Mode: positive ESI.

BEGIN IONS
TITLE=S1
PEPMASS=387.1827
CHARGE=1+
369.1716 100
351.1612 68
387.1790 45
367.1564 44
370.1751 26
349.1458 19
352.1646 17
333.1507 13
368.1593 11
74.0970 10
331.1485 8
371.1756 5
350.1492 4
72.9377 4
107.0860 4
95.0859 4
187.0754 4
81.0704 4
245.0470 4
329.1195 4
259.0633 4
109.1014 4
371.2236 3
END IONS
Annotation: Level 4: C20H24FN4O3+. Elutes at 5.5 min.
Peak assignments: 74.0970 C4H12N+ | 81.0704 C6H9+ | 95.0859 C7H11+ | 187.0754 C12H11O2+ | 245.0470 C11H6FN4O2+ | 333.1507 C20H18FN4+ (3 H2O lost) | 351.1612 C20H20FN4O+ (2 H2O lost) | 369.1716 C20H22FN4O2+ (H2O lost) | 387.1790 C20H24FN4O3+ precursor

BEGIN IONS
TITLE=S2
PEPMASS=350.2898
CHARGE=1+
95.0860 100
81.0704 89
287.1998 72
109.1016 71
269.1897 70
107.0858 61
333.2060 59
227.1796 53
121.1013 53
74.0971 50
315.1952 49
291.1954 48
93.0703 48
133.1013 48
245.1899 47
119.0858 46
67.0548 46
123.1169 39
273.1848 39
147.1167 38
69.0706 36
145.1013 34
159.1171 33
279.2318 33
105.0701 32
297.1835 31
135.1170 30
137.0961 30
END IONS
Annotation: Ion formula C18H40NO5+; adduct and structure open. Another ion of the same compound would help confirm this. Estimated probability 0.93. Elutes at 5.5 min.
Peak assignments: 67.0548 C5H7+ | 69.0706 C5H9+ | 81.0704 C6H9+ | 93.0703 C7H9+ | 95.0860 C7H11+ | 105.0701 C8H9+ | 107.0858 C8H11+ | 109.1016 C8H13+ | 119.0858 C9H11+ | 137.0961 C9H13O+ | 279.2318 C18H31O2+ (H9NO3 lost)

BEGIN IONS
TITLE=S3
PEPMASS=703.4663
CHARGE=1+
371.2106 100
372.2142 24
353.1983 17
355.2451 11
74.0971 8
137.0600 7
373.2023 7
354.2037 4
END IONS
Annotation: Not annotated. Elutes at 5.5 min.

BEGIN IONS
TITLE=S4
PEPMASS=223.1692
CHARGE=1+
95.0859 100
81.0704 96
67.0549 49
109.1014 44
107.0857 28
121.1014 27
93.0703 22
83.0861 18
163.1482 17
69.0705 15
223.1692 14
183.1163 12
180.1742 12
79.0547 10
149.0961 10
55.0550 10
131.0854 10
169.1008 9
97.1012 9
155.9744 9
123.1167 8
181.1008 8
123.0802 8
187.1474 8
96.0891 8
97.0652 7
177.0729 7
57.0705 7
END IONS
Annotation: Ion formula C14H23O2+; adduct and structure open. Estimated probability 1.00. Elutes at 5.5 min.
Peak assignments: 55.0550 C4H7+ | 57.0705 C4H9+ | 67.0549 C5H7+ | 69.0705 C5H9+ | 79.0547 C6H7+ | 81.0704 C6H9+ | 83.0861 C6H11+ | 93.0703 C7H9+ | 95.0859 C7H11+ | 97.0652 C6H9O+ | 97.1012 C7H13+ | 107.0857 C8H11+ | 109.1014 C8H13+ | 123.0802 C8H11O+ | 163.1482 C12H19+ (C2H4O2 lost) | 187.1474 C14H19+ (2 H2O lost) | 223.1692 C14H23O2+ precursor

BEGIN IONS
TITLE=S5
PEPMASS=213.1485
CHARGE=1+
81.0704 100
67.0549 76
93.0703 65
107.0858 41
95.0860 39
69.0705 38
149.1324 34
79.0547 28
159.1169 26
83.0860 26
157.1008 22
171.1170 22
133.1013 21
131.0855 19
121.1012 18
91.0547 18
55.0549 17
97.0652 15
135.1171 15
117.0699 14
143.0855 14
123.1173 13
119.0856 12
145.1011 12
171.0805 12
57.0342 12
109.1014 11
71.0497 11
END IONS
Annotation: Ion formula C12H21O3+; adduct and structure open. Estimated probability 1.00. Elutes at 5.6 min.
Ranked candidates for C12H22O4 [M+H-H2O]+: 0.13 Dodecanedioic acid, O=C(O)CCCCCCCCCCC(=O)O | 0.87 none of these
Peak assignments: 55.0549 C4H7+ | 57.0342 C3H5O+ | 67.0549 C5H7+ | 69.0705 C5H9+ | 71.0497 C4H7O+ | 79.0547 C6H7+ | 81.0704 C6H9+ | 83.0860 C6H11+ | 91.0547 C7H7+ | 93.0703 C7H9+ | 95.0860 C7H11+ | 97.0652 C6H9O+ | 107.0858 C8H11+ | 109.1014 C8H13+ | 117.0699 C9H9+ (C3H12O3 lost) | 119.0856 C9H11+ (C3H10O3 lost) | 143.0855 C11H11+ (CH10O3 lost) | 149.1324 C11H17+ (CH2O2 + H2O lost)

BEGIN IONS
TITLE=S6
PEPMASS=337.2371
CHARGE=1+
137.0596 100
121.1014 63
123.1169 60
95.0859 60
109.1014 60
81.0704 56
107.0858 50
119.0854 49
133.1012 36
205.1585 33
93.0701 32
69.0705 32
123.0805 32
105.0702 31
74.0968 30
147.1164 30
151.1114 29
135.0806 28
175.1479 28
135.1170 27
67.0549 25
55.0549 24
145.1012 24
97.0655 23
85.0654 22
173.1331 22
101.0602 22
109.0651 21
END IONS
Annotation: Ion formula C20H33O4+; adduct and structure open. Estimated probability 1.00. Elutes at 5.6 min.
Peak assignments: 55.0549 C4H7+ | 67.0549 C5H7+ | 69.0705 C5H9+ | 81.0704 C6H9+ | 85.0654 C5H9O+ | 93.0701 C7H9+ | 95.0859 C7H11+ | 97.0655 C6H9O+ | 101.0602 C5H9O2+ | 105.0702 C8H9+ | 107.0858 C8H11+ | 109.0651 C7H9O+ | 109.1014 C8H13+ | 119.0854 C9H11+ | 123.0805 C8H11O+ | 135.0806 C9H11O+ | 137.0596 C8H9O2+ | 151.1114 C10H15O+ | 175.1479 C13H19+ | 205.1585 C14H21O+

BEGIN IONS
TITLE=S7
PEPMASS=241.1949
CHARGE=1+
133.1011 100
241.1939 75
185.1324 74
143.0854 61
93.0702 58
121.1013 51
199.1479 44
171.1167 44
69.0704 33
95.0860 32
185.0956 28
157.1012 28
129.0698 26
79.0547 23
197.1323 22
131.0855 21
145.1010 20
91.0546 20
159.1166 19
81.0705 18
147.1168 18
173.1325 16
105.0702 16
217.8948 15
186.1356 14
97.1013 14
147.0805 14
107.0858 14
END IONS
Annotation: Ion formula C18H25+; adduct and structure open. Estimated probability 0.99. Elutes at 5.6 min.
Peak assignments: 69.0704 C5H9+ | 79.0547 C6H7+ | 81.0705 C6H9+ | 91.0546 C7H7+ | 93.0702 C7H9+ | 95.0860 C7H11+ | 97.1013 C7H13+ | 105.0702 C8H9+ | 107.0858 C8H11+ | 129.0698 C10H9+ | 143.0854 C11H11+ (C7H14 lost) | 185.1324 C14H17+ (C4H8 lost) | 197.1323 C15H17+ (C3H8 lost) | 199.1479 C15H19+ (C3H6 lost) | 241.1939 C18H25+ precursor

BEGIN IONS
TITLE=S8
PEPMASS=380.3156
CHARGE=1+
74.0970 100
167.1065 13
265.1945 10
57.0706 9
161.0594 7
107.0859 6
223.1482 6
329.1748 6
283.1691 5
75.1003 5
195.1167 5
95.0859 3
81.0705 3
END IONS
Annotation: Ion formula C23H42NO3+; adduct and structure open. Estimated probability 0.96. Elutes at 5.6 min.
Peak assignments: 57.0706 C4H9+ | 74.0970 C4H12N+ | 107.0859 C8H11+ | 161.0594 C10H9O2+ | 167.1065 C10H15O2+ | 195.1167 C15H15+

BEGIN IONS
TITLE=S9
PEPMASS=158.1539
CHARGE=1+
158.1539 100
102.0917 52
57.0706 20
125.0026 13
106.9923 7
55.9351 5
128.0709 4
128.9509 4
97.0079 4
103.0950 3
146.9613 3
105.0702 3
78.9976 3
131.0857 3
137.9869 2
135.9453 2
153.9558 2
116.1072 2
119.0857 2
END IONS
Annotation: Ion formula C9H20NO+; adduct and structure open. Estimated probability 1.00. Elutes at 5.7 min.
Peak assignments: 57.0706 C4H9+ | 102.0917 C5H12NO+ (C4H8 lost) | 158.1539 C9H20NO+ precursor

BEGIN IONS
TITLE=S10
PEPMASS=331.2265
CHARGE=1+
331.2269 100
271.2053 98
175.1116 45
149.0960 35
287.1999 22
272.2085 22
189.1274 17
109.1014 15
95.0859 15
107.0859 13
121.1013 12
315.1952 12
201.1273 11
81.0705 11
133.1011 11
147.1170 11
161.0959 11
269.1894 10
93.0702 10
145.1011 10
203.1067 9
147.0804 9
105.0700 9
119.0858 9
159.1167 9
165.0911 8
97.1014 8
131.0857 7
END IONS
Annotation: Level 3: related to the [M+H]+ ion of 9-hydroxy-1,4a-dimethyl-7-propan-2-yl-2,3,4,9,10,10a-hexahydrophenanthrene-1-carboxylic acid, CC(C)c1ccc2c(c1)C(O)CC1C(C)(C(=O)O)CCCC21C, with +CH2 (+14.0157 Da). 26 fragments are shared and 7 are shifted. That gives C21H30O3 ([M+H]+). The scaffold is a hypothesis. Elutes at 5.7 min.
Peak assignments: 81.0705 C6H9+ | 93.0702 C7H9+ | 95.0859 C7H11+ | 105.0700 C8H9+ | 107.0859 C8H11+ | 109.1014 C8H13+ | 119.0858 C9H11+ | 147.0804 C10H11O+ | 161.0959 C11H13O+ | 175.1116 C12H15O+ | 189.1274 C13H17O+ | 201.1273 C14H17O+ | 269.1894 C19H25O+ (C2H6O2 lost) | 271.2053 C19H27O+ (C2H4O2 lost) | 315.1952 C20H27O3+ (CH4 lost) | 331.2269 C21H31O3+ precursor

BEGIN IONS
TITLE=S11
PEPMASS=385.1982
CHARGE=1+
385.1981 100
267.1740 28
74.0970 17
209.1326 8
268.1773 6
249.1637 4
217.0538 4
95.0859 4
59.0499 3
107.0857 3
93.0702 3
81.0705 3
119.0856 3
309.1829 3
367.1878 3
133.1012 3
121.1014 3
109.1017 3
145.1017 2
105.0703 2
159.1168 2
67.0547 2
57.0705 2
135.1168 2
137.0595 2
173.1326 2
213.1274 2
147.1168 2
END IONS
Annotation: Ion C21H30NaO5+, likely [M+Na]+ of C21H30O5; structure open. Estimated probability 0.91. Elutes at 5.8 min.
Peak assignments: 57.0705 C4H9+ | 59.0499 C3H7O+ | 67.0547 C5H7+ | 81.0705 C6H9+ | 93.0702 C7H9+ | 95.0859 C7H11+ | 105.0703 C8H9+ | 107.0857 C8H11+ | 109.1017 C8H13+ | 119.0856 C9H11+ | 137.0595 C8H9O2+ | 209.1326 C16H17+ | 213.1274 C15H17O+ | 249.1637 C19H21+ | 267.1740 C19H23O+ | 309.1829 C19H26NaO2+ (C2H4O3 lost) | 367.1878 C21H28NaO4+ (H2O lost) | 385.1981 C21H30NaO5+ precursor

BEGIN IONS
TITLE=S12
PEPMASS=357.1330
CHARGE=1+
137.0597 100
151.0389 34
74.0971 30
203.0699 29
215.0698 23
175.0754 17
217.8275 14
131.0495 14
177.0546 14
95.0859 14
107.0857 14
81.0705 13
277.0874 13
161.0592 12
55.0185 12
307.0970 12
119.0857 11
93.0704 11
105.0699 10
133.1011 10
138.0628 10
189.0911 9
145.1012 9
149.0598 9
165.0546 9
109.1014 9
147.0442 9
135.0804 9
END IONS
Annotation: Ion formula C20H21O6+; adduct and structure open. Estimated probability 1.00. Elutes at 5.8 min.
Ranked candidates: 0.24 Pluviatilol, COc1cc(C2OCC3C(c4ccc5c(c4)OCO5)OCC23)ccc1O as [M+H]+ | 0.09 6-hydroxypinoresinol, COc1cc(C2OCC3C2COC3(O)c2ccc(O)c(OC)c2)ccc1O as [M+H-H2O]+ | 0.67 none of these
Peak assignments: 55.0185 C3H3O+ | 81.0705 C6H9+ | 93.0704 C7H9+ | 95.0859 C7H11+ | 105.0699 C8H9+ | 107.0857 C8H11+ | 109.1014 C8H13+ | 119.0857 C9H11+ | 131.0495 C9H7O+ | 135.0804 C9H11O+ | 137.0597 C8H9O2+ | 147.0442 C9H7O2+ | 149.0598 C9H9O2+ | 151.0389 C8H7O3+ | 161.0592 C10H9O2+ | 165.0546 C9H9O3+ | 175.0754 C11H11O2+ | 177.0546 C10H9O3+ | 189.0911 C12H13O2+ | 203.0699 C12H11O3+ | 215.0698 C13H11O3+ | 307.0970 C19H15O4+ (CH6O2 lost)

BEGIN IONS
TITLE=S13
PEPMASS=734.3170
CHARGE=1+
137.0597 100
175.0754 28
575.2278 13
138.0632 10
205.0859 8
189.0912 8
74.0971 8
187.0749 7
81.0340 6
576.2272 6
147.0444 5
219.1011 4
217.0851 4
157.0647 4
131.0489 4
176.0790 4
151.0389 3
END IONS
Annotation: Ion C40H48NO12+, likely [M+NH4]+ of C40H44O12; structure open. Estimated probability 0.94. Elutes at 5.8 min.
Peak assignments: 81.0340 C5H5O+ | 137.0597 C8H9O2+ | 147.0444 C9H7O2+ | 157.0647 C11H9O+ | 175.0754 C11H11O2+ | 187.0749 C12H11O2+ | 189.0912 C12H13O2+ | 205.0859 C12H13O3+ | 219.1011 C13H15O3+ | 575.2278 C33H35O9+

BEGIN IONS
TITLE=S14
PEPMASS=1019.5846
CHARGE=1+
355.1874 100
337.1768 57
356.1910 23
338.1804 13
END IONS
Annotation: No confident match or formula. Elutes at 5.9 min.

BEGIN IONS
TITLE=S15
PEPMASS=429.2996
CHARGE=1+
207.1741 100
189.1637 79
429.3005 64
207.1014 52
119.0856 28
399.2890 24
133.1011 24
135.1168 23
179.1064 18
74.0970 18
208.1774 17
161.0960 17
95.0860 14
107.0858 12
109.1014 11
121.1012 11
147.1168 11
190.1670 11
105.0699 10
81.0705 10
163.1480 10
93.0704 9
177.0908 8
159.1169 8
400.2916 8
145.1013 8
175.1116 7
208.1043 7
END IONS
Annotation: Ion formula C27H41O4+; adduct and structure open. Estimated probability 1.00. Elutes at 5.9 min.
Peak assignments: 81.0705 C6H9+ | 93.0704 C7H9+ | 95.0860 C7H11+ | 105.0699 C8H9+ | 107.0858 C8H11+ | 109.1014 C8H13+ | 119.0856 C9H11+ | 161.0960 C11H13O+ | 163.1480 C12H19+ | 175.1116 C12H15O+ | 177.0908 C11H13O2+ | 179.1064 C11H15O2+ | 189.1637 C14H21+ | 207.1014 C12H15O3+ | 207.1741 C14H23O+ | 399.2890 C26H39O3+ (CH2O lost) | 429.3005 C27H41O4+ precursor

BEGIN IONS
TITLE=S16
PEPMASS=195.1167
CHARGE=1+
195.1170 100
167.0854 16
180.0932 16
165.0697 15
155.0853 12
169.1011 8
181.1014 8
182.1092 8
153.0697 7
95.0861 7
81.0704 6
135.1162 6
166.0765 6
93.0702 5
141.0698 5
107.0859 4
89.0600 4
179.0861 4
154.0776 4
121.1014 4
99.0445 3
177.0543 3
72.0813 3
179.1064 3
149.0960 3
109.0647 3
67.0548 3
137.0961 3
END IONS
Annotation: Formula only (level 4): ion C15H15+; adduct uncertain. Elutes at 5.9 min.
Peak assignments: 67.0548 C5H7+ | 81.0704 C6H9+ | 93.0702 C7H9+ | 95.0861 C7H11+ | 107.0859 C8H11+ (C7H4 lost) | 141.0698 C11H9+ (C4H6 lost) | 153.0697 C12H9+ (C3H6 lost) | 154.0776 C12H10+• | 155.0853 C12H11+ (C3H4 lost) | 165.0697 C13H9+ (C2H6 lost) | 167.0854 C13H11+ (C2H4 lost) | 169.1011 C13H13+ (C2H2 lost) | 179.0861 C14H11+ (CH4 lost) | 180.0932 C14H12+• | 181.1014 C14H13+ (CH2 lost) | 182.1092 C14H14+• | 195.1170 C15H15+ precursor

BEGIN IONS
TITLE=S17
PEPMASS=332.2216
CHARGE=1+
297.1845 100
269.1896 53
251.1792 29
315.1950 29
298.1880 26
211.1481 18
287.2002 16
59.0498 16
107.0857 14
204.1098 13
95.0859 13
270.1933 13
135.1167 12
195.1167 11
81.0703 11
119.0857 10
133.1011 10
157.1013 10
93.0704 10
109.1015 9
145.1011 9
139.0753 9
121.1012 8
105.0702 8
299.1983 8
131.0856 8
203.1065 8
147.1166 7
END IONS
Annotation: Ion formula C20H30NO3+; adduct and structure open. Estimated probability 1.00. Elutes at 5.9 min.
Peak assignments: 59.0498 C3H7O+ | 81.0703 C6H9+ | 93.0704 C7H9+ | 95.0859 C7H11+ | 105.0702 C8H9+ | 107.0857 C8H11+ | 109.1015 C8H13+ | 119.0857 C9H11+ | 139.0753 C8H11O2+ | 203.1065 C13H15O2+ | 211.1481 C16H19+ | 251.1792 C19H23+ (CH7NO3 lost) | 269.1896 C19H25O+ (CH5NO2 lost) | 287.2002 C19H27O2+ (CH3NO lost) | 297.1845 C20H25O2+ (H2O + NH3 lost) | 315.1950 C20H27O3+ (NH3 lost)

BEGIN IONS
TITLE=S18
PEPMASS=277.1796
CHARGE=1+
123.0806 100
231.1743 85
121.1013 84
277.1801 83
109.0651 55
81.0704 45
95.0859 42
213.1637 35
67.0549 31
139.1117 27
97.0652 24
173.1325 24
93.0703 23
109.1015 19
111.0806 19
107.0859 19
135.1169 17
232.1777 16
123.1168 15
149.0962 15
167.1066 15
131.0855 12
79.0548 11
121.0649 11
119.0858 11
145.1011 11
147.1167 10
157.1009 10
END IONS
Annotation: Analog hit: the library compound | C=C1CCC2C(C)(C(=O)O)CCCC2(C)C1CCC(=CCO)CO | [M+H-H2O]+ | delta -42.0470 | -C3H6. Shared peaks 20, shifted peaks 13. Ion formula C17H25O3+. The scaffold is a hypothesis. Elutes at 5.9 min.
Peak assignments: 67.0549 C5H7+ | 79.0548 C6H7+ | 81.0704 C6H9+ | 93.0703 C7H9+ | 95.0859 C7H11+ | 97.0652 C6H9O+ | 107.0859 C8H11+ | 109.0651 C7H9O+ | 109.1015 C8H13+ | 119.0858 C9H11+ | 121.0649 C8H9O+ | 123.0806 C8H11O+ | 213.1637 C16H21+ (CH2O2 + H2O lost) | 231.1743 C16H23O+ (CH2O2 lost) | 277.1801 C17H25O3+ precursor

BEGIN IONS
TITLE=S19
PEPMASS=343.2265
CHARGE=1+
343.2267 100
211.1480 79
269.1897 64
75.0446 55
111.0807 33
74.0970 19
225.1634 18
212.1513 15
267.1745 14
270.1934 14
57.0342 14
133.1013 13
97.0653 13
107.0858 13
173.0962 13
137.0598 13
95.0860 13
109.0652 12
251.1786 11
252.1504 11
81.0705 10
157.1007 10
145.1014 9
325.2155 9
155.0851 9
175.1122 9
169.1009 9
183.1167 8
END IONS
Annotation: Ion formula C22H31O3+; adduct and structure open. Estimated probability 0.99. Elutes at 5.9 min.
Ranked candidates for C22H30O3 [M+H]+: 0.30 CCC(=O)OC1CCC2C3C=CC4=CC(=O)CCC4(C)C3CCC12C | 0.09 CC1=CC2C3CCC(=O)C3(C)CCC2C2(C)CC3OCCOC3C=C12 | 0.04 megestrol, CC(=O)C1(O)CCC2C3C=C(C)C4=CC(=O)CCC4(C)C3CCC21C | 0.57 none of these
Peak assignments: 57.0342 C3H5O+ | 75.0446 C3H7O2+ | 81.0705 C6H9+ | 95.0860 C7H11+ | 97.0653 C6H9O+ | 107.0858 C8H11+ | 109.0652 C7H9O+ | 111.0807 C7H11O+ | 137.0598 C8H9O2+ | 155.0851 C12H11+ | 169.1009 C13H13+ | 173.0962 C12H13O+ | 175.1122 C12H15O+ | 183.1167 C14H15+ | 211.1480 C16H19+ | 225.1634 C17H21+ | 252.1504 C18H20O+• | 267.1745 C19H23O+ (C3H8O2 lost) | 269.1897 C19H25O+ (C3H6O2 lost) | 343.2267 C22H31O3+ precursor

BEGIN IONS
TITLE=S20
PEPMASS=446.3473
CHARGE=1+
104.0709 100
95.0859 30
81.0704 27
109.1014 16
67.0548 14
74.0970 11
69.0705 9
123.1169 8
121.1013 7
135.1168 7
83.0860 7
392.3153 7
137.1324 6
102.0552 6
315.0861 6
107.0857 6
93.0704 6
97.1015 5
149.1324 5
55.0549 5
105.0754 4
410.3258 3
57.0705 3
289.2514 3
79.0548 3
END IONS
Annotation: Ion formula C24H48NO6+; adduct and structure open. Estimated probability 0.97. Elutes at 5.9 min.
Peak assignments: 55.0549 C4H7+ | 67.0548 C5H7+ | 69.0705 C5H9+ | 74.0970 C4H12N+ | 81.0704 C6H9+ | 83.0860 C6H11+ | 93.0704 C7H9+ | 95.0859 C7H11+ | 97.1015 C7H13+ | 102.0552 C4H8NO2+ | 104.0709 C4H10NO2+ | 107.0857 C8H11+ | 109.1014 C8H13+ | 137.1324 C10H17+ | 149.1324 C11H17+ | 392.3153 C24H42NO3+ (3 H2O lost)

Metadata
Source given for the study: environmental samples
Acquired on: Q Exactive HF
Preparation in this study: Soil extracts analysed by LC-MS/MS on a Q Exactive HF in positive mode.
Material: forest soil
Setting: forest
Method: positive mode LC-MS/MS, Q Exactive HF
Title: Tuebingen Forest Soil Meta-Metabolome
MassIVE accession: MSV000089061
